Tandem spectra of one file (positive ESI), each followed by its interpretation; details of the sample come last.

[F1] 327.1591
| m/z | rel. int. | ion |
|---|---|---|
| 327.158 | 100 | precursor |
| 281.154 | 20 | C19H21O2+ loss of CH2O2 |
| 267.139 | 17 | C18H19O2+ loss of C2H4O2 |
| 253.122 | 16 |  |
| 309.149 | 14 | C20H21O3+ loss of H2O |
| 157.101 | 14 | C12H13+ |
| 145.101 | 11 | C11H13+ |
| 221.133 | 11 | C17H17+ |
| 169.102 | 11 | C13H13+ |
| 107.086 | 11 | C8H11+ |
| 143.086 | 10 | C11H11+ |
| 119.086 | 10 | C9H11+ |
| 133.101 | 10 | C10H13+ |
| 211.112 | 10 | C15H15O+ |
| 171.117 | 10 | C13H15+ |
| 227.143 | 10 | C16H19O+ |
| 105.071 | 10 | C8H9+ |
| 225.128 | 9 | C16H17O+ |
| 109.065 | 9 | C7H9O+ |
| 173.096 | 9 | C12H13O+ |
| 295.135 | 9 |  |
| 121.101 | 9 | C9H13+ |
Result: Ion formula C20H23O4+; adduct and structure open. Estimated probability 1.00. Retention time: 9.1 min.

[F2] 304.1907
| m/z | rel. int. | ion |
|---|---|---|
| 287.164 | 100 | C18H23O3+ loss of NH3 |
| 269.154 | 17 | C18H21O2+ loss of H2O + NH3 |
| 304.191 | 16 | precursor |
| 175.112 | 8 | C12H15O+ |
| 241.159 | 8 | C17H21O+ loss of CH5NO2 |
| 201.128 | 4 | C14H17O+ |
| 227.143 | 4 |  |
| 245.154 | 4 | C16H21O2+ loss of C2H5NO |
| 259.170 | 4 |  |
| 147.117 | 3 |  |
| 187.112 | 3 |  |
| 139.075 | 3 |  |
| 157.101 | 3 |  |
| 105.070 | 2 |  |
| 213.164 | 2 |  |
| 171.117 | 2 |  |
| 113.060 | 2 |  |
| 286.150 | 2 |  |
Result: Likely formula C18H22O3 ([M+NH4]+, ion C18H26NO3+). Estimated probability 0.87. Retention time: 9.1 min.

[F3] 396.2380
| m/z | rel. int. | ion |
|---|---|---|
| 361.201 | 100 | C21H29O5+ loss of H2O + NH3 |
| 379.217 | 56 |  |
| 343.190 | 53 | C21H27O4+ loss of 2 H2O + NH3 |
| 379.169 | 51 |  |
| 315.196 | 50 | C20H27O3+ loss of CH7NO3 |
| 301.180 | 47 | C19H25O3+ loss of C2H9NO3 |
| 333.206 | 47 | C20H29O4+ loss of CH5NO2 |
| 301.143 | 41 | C18H21O4+ loss of C3H13NO2 |
| 283.169 | 40 |  |
| 361.162 | 39 |  |
| 329.176 | 35 | C20H25O4+ loss of CH9NO2 |
| 319.154 | 34 | C18H23O5+ loss of C3H11NO |
| 333.169 | 34 |  |
| 347.149 | 32 |  |
| 347.185 | 32 | C20H27O5+ loss of CH7NO |
| 287.164 | 31 |  |
| 273.182 | 27 |  |
| 259.170 | 27 | C17H23O2+ |
| 255.174 | 26 | C18H23O+ |
| 119.086 | 25 | C9H11+ |
| 107.086 | 25 | C8H11+ |
| 185.133 | 24 | C14H17+ |
Result: Likely formula C21H30O6 ([M+NH4]+, ion C21H34NO6+). Estimated probability 0.95. Retention time: 9.1 min.

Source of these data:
Source given for the study: environmental samples
Mass spectrometer: Q Exactive
Study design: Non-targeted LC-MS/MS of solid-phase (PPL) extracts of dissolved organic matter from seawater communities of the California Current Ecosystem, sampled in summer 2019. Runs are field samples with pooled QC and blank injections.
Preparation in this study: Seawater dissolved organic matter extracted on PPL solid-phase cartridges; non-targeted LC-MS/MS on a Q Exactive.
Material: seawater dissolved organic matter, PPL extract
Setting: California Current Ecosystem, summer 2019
Extract: PPL solid-phase extraction
Data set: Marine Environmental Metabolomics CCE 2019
